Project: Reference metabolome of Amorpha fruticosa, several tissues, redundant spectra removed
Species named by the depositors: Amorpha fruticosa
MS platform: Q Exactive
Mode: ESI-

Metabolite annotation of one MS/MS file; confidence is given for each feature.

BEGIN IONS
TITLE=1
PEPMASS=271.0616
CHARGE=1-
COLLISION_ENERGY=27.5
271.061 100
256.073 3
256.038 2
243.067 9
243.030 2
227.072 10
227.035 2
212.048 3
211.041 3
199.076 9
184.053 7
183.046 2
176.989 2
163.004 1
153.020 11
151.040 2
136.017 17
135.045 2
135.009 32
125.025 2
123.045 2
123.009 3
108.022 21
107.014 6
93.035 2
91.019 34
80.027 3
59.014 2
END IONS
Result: Composition C15H11O5-; not identified further. Estimated probability 1.00.
Peak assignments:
- 59.014 C2H3O2-
- 93.035 C6H5O-
- 108.022 C6H4O2-•
- 123.045 C7H7O2-
- 125.025 C6H5O3-
- 135.045 C8H7O2-
- 136.017 C7H4O3-•
- 151.040 C8H7O3-
- 153.020 C7H5O4-
- 183.046 C12H7O2- loss of C3H4O3
- 184.053 C12H8O2-•
- 199.076 C13H11O2- loss of C2O3
- 211.041 C13H7O3- loss of C2H4O2
- 227.035 C13H7O4- loss of C2H4O
- 227.072 C14H11O3- loss of CO2
- 243.030 C13H7O5- loss of C2H4
- 243.067 C14H11O4- loss of CO
- 271.061 C15H11O5- precursor

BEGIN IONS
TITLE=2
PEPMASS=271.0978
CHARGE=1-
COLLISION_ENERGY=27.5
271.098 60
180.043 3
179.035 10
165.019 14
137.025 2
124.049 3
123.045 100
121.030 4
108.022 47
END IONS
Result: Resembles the [M-H]- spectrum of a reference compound (CC1=C(O)C(=O)C23CC(=O)CCC2C=CC(C)C3C1=O, m/z 273.1132); the precursor differs by -H2. Ion C16H15O4-, neutral C16H16O4. The link is tentative.
Peak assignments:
- 108.022 C6H4O2-•
- 121.030 C7H5O2-
- 123.045 C7H7O2-
- 271.098 C16H15O4- precursor

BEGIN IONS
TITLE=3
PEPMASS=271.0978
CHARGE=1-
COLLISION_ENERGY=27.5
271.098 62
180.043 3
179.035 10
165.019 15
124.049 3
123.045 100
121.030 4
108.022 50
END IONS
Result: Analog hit: a known compound | CC1=C(O)C(=O)C23CC(=O)CCC2C=CC(C)C3C1=O | [M-H]- | delta -2.0157 | -H2. Ion C16H15O4-, neutral C16H16O4. The formula is firmer than the structure.
Peak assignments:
- 108.022 C6H4O2-•
- 121.030 C7H5O2-
- 123.045 C7H7O2-
- 271.098 C16H15O4- precursor

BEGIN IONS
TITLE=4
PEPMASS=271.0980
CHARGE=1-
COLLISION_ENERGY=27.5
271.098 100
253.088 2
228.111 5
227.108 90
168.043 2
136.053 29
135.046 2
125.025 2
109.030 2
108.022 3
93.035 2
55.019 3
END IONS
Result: Composition C16H15O4-; not identified further. Estimated probability 1.00.
Peak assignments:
- 136.053 C8H8O2-•
- 227.108 C15H15O2- loss of CO2
- 271.098 C16H15O4- precursor

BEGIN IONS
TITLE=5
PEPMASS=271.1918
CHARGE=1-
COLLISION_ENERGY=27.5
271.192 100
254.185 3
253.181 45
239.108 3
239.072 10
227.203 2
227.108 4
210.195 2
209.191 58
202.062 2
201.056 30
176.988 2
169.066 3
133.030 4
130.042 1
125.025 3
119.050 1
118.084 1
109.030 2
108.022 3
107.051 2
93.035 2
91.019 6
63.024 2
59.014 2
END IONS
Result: Ion C15H27O4-, likely [M-H]- of C15H28O4; structure open. Estimated probability 0.93.
Peak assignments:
- 125.025 C6H5O3-
- 209.191 C14H25O- loss of CH2O3
- 253.181 C15H25O3- loss of H2O
- 271.192 C15H27O4- precursor
Candidates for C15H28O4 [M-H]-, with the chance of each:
- Pentadecanedioic acid, O=C(O)CCCCCCCCCCCCCC(=O)O (46%)
- 2,6,10-trimethyldodecanedioic acid, CC(CCCC(C)CC(=O)O)CCCC(C)C(=O)O (4%)
- other (50%)

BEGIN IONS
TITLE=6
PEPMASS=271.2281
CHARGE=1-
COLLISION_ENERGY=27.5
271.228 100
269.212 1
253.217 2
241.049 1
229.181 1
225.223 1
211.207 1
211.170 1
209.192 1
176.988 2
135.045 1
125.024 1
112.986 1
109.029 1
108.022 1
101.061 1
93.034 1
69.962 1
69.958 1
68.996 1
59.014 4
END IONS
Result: Composition C16H31O3-; not identified further. Class: Fatty Acyls. Estimated probability 1.00.
Peak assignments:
- 59.014 C2H3O2-
- 93.034 C6H5O-
- 101.061 C5H9O2-
- 209.192 C14H25O- loss of C2H6O2
- 211.170 C13H23O2- loss of C3H8O
- 211.207 C14H27O- loss of C2H4O2
- 225.223 C15H29O- loss of CH2O2
- 229.181 C13H25O3- loss of C3H6
- 253.217 C16H29O2- loss of H2O
- 271.228 C16H31O3- precursor

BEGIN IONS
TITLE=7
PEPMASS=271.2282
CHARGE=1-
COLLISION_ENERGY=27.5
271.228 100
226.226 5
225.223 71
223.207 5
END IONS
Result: Composition C16H31O3-; not identified further. Class: Fatty Acyls. Estimated probability 1.00.
Peak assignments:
- 223.207 C15H27O- loss of CH4O2
- 225.223 C15H29O- loss of CH2O2
- 271.228 C16H31O3- precursor

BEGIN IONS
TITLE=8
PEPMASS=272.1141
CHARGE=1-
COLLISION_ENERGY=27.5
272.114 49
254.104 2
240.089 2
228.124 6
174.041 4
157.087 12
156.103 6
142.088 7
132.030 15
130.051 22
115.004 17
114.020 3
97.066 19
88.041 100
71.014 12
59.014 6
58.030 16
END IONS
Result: Ion C12H18NO6-, likely [M-H]- of C12H19NO6; structure open. Class: Carboxylic acids and derivatives. Estimated probability 0.98.
Peak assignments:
- 58.030 C2H4NO-
- 59.014 C2H3O2-
- 71.014 C3H3O2-
- 88.041 C3H6NO2-
- 97.066 C6H9O-
- 115.004 C4H3O4-
- 130.051 C5H8NO3-
- 132.030 C4H6NO4-
- 142.088 C7H12NO2-
- 156.103 C8H14NO2-
- 157.087 C8H13O3-
- 228.124 C11H18NO4- loss of CO2
- 272.114 C12H18NO6- precursor

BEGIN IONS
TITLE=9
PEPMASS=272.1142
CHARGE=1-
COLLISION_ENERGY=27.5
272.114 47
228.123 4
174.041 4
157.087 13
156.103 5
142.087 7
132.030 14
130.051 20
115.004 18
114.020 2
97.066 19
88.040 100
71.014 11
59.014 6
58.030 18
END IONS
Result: Ion C12H18NO6-, likely [M-H]- of C12H19NO6; structure open. Class: Carboxylic acids and derivatives. Estimated probability 0.98.
Peak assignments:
- 58.030 C2H4NO-
- 59.014 C2H3O2-
- 71.014 C3H3O2-
- 88.040 C3H6NO2-
- 97.066 C6H9O-
- 115.004 C4H3O4-
- 130.051 C5H8NO3-
- 132.030 C4H6NO4-
- 142.087 C7H12NO2-
- 156.103 C8H14NO2-
- 157.087 C8H13O3-
- 272.114 C12H18NO6- precursor

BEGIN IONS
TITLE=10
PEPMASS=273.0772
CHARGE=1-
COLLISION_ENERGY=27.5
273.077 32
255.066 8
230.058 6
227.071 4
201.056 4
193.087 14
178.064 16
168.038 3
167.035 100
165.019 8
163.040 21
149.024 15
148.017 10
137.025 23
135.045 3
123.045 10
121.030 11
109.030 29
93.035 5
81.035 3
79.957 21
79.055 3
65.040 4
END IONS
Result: Composition C15H13O5-; not identified further. Estimated probability 1.00.
Peak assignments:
- 65.040 C5H5-
- 93.035 C6H5O-
- 109.030 C6H5O2-
- 121.030 C7H5O2-
- 123.045 C7H7O2-
- 137.025 C7H5O3-
- 149.024 C8H5O3-
- 163.040 C9H7O3-
- 165.019 C8H5O4-
- 167.035 C8H7O4-
- 178.064 C10H10O3-•
- 227.071 C14H11O3- loss of CH2O2
- 255.066 C15H11O4- loss of H2O
- 273.077 C15H13O5- precursor

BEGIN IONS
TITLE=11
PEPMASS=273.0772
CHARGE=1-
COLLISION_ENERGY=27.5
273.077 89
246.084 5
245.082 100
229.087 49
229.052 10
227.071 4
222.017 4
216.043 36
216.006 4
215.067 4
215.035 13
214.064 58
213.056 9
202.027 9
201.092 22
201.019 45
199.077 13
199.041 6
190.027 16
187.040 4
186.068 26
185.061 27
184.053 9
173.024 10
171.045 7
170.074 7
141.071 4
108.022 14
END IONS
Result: Composition C15H13O5-; not identified further. Estimated probability 0.99.
Peak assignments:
- 108.022 C6H4O2-•
- 171.045 C11H7O2-
- 185.061 C12H9O2- loss of C3H4O3
- 186.068 C12H10O2-•
- 190.027 C10H6O4-•
- 199.041 C12H7O3- loss of C3H6O2
- 199.077 C13H11O2- loss of C2H2O3
- 201.092 C13H13O2- loss of C2O3
- 213.056 C13H9O3- loss of C2H4O2
- 214.064 C13H10O3-•
- 215.035 C12H7O4- loss of C3H6O
- 216.043 C12H8O4-•
- 227.071 C14H11O3- loss of CH2O2
- 229.087 C14H13O3- loss of CO2
- 245.082 C14H13O4- loss of CO
- 273.077 C15H13O5- precursor

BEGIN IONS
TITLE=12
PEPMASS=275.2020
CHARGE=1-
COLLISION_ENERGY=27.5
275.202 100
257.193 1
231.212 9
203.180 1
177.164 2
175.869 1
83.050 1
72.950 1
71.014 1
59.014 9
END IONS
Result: Composition C18H27O2-; not identified further. Class: Fatty Acyls. Estimated probability 1.00.
Peak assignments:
- 59.014 C2H3O2-
- 71.014 C3H3O2-
- 83.050 C5H7O-
- 231.212 C17H27- loss of CO2
- 275.202 C18H27O2- precursor

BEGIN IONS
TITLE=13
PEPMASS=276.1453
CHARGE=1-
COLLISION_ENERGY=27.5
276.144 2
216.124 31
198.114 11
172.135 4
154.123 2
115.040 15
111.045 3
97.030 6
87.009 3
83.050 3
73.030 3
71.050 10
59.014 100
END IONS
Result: Composition C12H22NO6-; not identified further. Estimated probability 0.99.
Peak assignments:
- 59.014 C2H3O2-
- 71.050 C4H7O-
- 97.030 C5H5O2-
- 115.040 C5H7O3-
- 172.135 C9H18NO2-
- 198.114 C10H16NO3- loss of C2H6O3
- 216.124 C10H18NO4- loss of C2H4O2
- 276.144 C12H22NO6- precursor

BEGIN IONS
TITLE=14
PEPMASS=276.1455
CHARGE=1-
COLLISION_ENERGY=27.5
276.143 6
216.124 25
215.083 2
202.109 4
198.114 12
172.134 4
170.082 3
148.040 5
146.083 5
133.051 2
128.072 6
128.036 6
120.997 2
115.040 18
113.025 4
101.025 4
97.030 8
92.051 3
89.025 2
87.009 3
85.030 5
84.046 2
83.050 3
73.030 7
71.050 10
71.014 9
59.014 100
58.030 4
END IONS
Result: Composition C12H22NO6-; not identified further. Estimated probability 0.99.
Peak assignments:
- 59.014 C2H3O2-
- 71.014 C3H3O2-
- 71.050 C4H7O-
- 73.030 C3H5O2-
- 85.030 C4H5O2-
- 97.030 C5H5O2-
- 115.040 C5H7O3-
- 128.036 C5H6NO3-
- 128.072 C6H10NO2-
- 146.083 C6H12NO3-
- 148.040 C8H6NO2-
- 172.134 C9H18NO2-
- 198.114 C10H16NO3- loss of C2H6O3
- 216.124 C10H18NO4- loss of C2H4O2
- 276.143 C12H22NO6- precursor

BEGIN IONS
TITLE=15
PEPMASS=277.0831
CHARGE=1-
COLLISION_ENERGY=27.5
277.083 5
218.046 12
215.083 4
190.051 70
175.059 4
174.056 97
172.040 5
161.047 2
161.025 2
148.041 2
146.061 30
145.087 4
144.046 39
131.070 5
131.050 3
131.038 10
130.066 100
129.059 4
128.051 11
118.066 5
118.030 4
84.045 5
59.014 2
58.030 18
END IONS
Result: Ion C13H13N2O5-, likely [M-H]- of C13H14N2O5; structure open. Estimated probability 0.88.
Peak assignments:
- 58.030 C2H4NO-
- 84.045 C4H6NO-
- 118.030 C7H4NO-
- 118.066 C8H8N-
- 128.051 C9H6N-
- 130.066 C9H8N-
- 144.046 C9H6NO-
- 146.061 C9H8NO-
- 172.040 C10H6NO2-
- 174.056 C10H8NO2-
- 190.051 C10H8NO3- loss of C3H5NO2
- 215.083 C12H11N2O2- loss of CH2O3
- 218.046 C11H8NO4- loss of C2H5NO
- 277.083 C13H13N2O5- precursor
Candidates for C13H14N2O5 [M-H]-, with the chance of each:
- 2-acetamido-4-(2-formamidophenyl)-4-oxobutanoic acid, CC(=O)NC(CC(=O)c1ccccc1NC=O)C(=O)O (in silico) (5%)
- CC(=O)NC(CC1(O)C(=O)Nc2ccccc21)C(=O)O (in silico) (4%)
- CC(=O)N1C(C(=O)O)CC2(O)c3ccccc3NC12O (3%)
- other (88%)

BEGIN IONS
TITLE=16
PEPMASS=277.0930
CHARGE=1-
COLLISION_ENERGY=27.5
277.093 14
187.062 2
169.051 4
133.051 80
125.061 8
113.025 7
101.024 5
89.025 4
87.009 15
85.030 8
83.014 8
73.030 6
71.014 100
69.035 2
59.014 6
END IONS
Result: Level 3: related to the [M-H]- ion of 4,4-dimethyl-3-[(2S,3R,4S,5S,6R)-3,4,5-trihydroxy-6-(hydroxymethyl)oxan-2-yl]oxyoxolan-2-one, CC1(C)COC(=O)C1OC1OC(CO)C(O)C(O)C1O, with -CH2 (-14.0157 Da). So [M-H]- of C11H18O8. The link is tentative.
Peak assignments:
- 59.014 C2H3O2-
- 71.014 C3H3O2-
- 73.030 C3H5O2-
- 83.014 C4H3O2-
- 85.030 C4H5O2-
- 87.009 C3H3O3-
- 101.024 C4H5O3-
- 113.025 C5H5O3-
- 133.051 C5H9O4-
- 277.093 C11H17O8- precursor

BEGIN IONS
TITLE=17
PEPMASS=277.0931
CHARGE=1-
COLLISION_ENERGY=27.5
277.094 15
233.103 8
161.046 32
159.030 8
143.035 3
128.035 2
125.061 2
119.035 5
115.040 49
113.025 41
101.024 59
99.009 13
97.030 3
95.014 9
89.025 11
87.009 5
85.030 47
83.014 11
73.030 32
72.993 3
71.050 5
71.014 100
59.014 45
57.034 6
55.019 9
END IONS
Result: Composition C11H17O8-; not identified further. Estimated probability 1.00.
Peak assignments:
- 55.019 C3H3O-
- 57.034 C3H5O-
- 59.014 C2H3O2-
- 71.014 C3H3O2-
- 71.050 C4H7O-
- 73.030 C3H5O2-
- 83.014 C4H3O2-
- 85.030 C4H5O2-
- 87.009 C3H3O3-
- 89.025 C3H5O3-
- 95.014 C5H3O2-
- 99.009 C4H3O3-
- 101.024 C4H5O3-
- 113.025 C5H5O3-
- 115.040 C5H7O3-
- 119.035 C4H7O4-
- 159.030 C6H7O5-
- 161.046 C6H9O5-
- 233.103 C10H17O6- loss of CO2
- 277.094 C11H17O8- precursor

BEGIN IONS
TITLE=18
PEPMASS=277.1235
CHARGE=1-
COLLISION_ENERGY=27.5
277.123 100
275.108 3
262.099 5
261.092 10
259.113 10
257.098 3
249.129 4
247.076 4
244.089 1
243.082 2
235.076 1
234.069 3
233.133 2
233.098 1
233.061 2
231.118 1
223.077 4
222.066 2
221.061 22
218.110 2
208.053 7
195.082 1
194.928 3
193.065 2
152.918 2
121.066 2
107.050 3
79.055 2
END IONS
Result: Composition C19H17O2-; not identified further. Estimated probability 1.00.
Peak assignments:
- 79.055 C6H7-
- 107.050 C7H7O-
- 121.066 C8H9O-
- 193.065 C14H9O- loss of C5H8O
- 195.082 C14H11O- loss of C5H6O
- 208.053 C14H8O2-•
- 221.061 C15H9O2- loss of C4H8
- 223.077 C15H11O2- loss of C4H6
- 231.118 C18H15- loss of CH2O2
- 233.061 C16H9O2- loss of C3H8
- 233.098 C17H13O- loss of C2H4O
- 233.133 C18H17- loss of CO2
- 234.069 C16H10O2-•
- 235.076 C16H11O2- loss of C3H6
- 243.082 C18H11O- loss of CH6O
- 247.076 C17H11O2- loss of C2H6
- 249.129 C18H17O- loss of CO
- 259.113 C19H15O- loss of H2O
- 261.092 C18H13O2- loss of CH4
- 277.123 C19H17O2- precursor

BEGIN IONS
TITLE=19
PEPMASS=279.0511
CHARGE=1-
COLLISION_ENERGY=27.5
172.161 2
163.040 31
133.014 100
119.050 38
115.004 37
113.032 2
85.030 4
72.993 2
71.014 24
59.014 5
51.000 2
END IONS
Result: Composition C13H11O7-; not identified further. Class: Cinnamic acids and derivatives. Estimated probability 1.00.
Peak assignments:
- 59.014 C2H3O2-
- 71.014 C3H3O2-
- 115.004 C4H3O4-
- 119.050 C8H7O-
- 133.014 C4H5O5-
- 163.040 C9H7O3-

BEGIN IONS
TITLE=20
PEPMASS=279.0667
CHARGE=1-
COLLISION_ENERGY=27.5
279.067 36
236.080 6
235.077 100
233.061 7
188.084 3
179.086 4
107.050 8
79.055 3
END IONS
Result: Composition C17H11O4-; not identified further. Estimated probability 0.99.
Peak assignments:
- 179.086 C14H11- loss of C3O4
- 233.061 C16H9O2- loss of CH2O2
- 235.077 C16H11O2- loss of CO2
- 279.067 C17H11O4- precursor

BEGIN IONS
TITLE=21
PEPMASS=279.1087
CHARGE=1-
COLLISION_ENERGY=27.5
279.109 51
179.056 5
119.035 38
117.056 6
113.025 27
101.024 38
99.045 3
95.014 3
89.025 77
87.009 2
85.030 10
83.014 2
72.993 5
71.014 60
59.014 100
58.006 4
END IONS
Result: Ion C11H19O8-, likely [M-H]- of C11H20O8; structure open. Estimated probability 0.98.
Peak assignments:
- 59.014 C2H3O2-
- 71.014 C3H3O2-
- 72.993 C2HO3-
- 85.030 C4H5O2-
- 89.025 C3H5O3-
- 101.024 C4H5O3-
- 113.025 C5H5O3-
- 117.056 C5H9O3-
- 119.035 C4H7O4-
- 179.056 C6H11O6-
- 279.109 C11H19O8- precursor

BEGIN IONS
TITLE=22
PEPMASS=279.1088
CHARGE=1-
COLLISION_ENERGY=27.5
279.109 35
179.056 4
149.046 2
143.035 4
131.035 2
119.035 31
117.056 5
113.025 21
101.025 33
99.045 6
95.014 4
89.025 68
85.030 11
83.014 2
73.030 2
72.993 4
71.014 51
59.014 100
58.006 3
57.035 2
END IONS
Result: Ion C11H19O8-, likely [M-H]- of C11H20O8; structure open. Estimated probability 0.98.
Peak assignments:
- 59.014 C2H3O2-
- 71.014 C3H3O2-
- 72.993 C2HO3-
- 85.030 C4H5O2-
- 89.025 C3H5O3-
- 99.045 C5H7O2-
- 101.025 C4H5O3-
- 113.025 C5H5O3-
- 117.056 C5H9O3-
- 119.035 C4H7O4-
- 143.035 C6H7O4-
- 279.109 C11H19O8- precursor
